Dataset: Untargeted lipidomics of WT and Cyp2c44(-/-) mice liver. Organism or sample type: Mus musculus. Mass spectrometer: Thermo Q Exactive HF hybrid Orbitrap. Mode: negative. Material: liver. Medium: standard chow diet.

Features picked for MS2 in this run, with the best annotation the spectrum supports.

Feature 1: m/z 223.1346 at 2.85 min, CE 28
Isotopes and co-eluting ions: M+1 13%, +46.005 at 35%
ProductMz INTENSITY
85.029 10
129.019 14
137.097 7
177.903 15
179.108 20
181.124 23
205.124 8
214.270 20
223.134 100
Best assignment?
Fragment formulas: 181.124 C11H17O2-, 179.108 C11H15O2-, 85.029 C4H5O2-. Composition C13H19O3-; not identified further. Estimated probability 1.00.

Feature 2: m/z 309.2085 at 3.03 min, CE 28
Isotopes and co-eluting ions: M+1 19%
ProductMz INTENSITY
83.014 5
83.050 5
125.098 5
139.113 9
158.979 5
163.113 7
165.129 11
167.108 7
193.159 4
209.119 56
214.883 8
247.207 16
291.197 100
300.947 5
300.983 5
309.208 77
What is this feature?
Assigned ions: 291.197 C18H27O3-, 209.119 C12H17O3-. Composition C18H29O4-; not identified further. Likely class: Fatty Acyls. Estimated probability 1.00.

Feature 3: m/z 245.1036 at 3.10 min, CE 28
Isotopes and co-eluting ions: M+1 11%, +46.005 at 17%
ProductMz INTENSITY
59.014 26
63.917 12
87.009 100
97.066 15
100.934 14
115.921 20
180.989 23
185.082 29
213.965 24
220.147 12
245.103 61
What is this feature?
Composition C11H17O6-; not identified further. Estimated probability 0.99.

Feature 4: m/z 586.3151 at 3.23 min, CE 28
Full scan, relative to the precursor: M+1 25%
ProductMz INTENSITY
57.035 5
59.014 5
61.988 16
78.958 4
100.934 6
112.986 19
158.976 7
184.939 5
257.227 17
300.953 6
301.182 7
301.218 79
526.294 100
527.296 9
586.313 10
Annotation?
lysophosphatidylcholine; LPC 20:5; C28H48NO7P; [M+HCOO]-. The chain is known only by its carbons and double bonds.

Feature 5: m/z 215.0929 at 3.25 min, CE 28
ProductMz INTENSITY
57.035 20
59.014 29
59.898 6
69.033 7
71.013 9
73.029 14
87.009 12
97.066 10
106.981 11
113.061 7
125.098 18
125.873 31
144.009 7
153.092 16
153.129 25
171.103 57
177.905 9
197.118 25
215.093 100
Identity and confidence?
Peaks explained: 171.103 C9H15O3-, 59.014 C2H3O2-, 57.035 C3H5O-. Composition C10H15O5-; not identified further. Estimated probability 1.00.

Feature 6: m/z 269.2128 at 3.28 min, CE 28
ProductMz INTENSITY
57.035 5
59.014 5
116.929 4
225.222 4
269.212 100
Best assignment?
Fragments: 225.222 C15H29O-, 59.014 C2H3O2-, 57.035 C3H5O-. Composition C16H29O3-; not identified further. Estimated probability 0.96.

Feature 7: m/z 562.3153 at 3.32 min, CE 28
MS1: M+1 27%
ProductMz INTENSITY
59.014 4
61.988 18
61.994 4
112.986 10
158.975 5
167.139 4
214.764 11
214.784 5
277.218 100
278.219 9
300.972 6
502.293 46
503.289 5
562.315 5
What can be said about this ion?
Main product ions: 502.293 C25H45NO7P-, 277.218 C18H29O2-. Lipid: LPC 18:3 (C26H48NO7P, [M+HCOO]-). The chain is known only by its carbons and double bonds.

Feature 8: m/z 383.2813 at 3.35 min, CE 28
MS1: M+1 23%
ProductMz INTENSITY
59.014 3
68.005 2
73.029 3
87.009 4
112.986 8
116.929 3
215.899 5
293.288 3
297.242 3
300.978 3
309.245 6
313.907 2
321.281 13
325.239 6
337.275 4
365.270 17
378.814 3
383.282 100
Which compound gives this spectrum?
Main product ions: 365.270 C22H37O4-, 321.281 C21H37O2-, 309.245 C19H33O3-. Composition C22H39O5-; not identified further. Estimated probability 0.99.
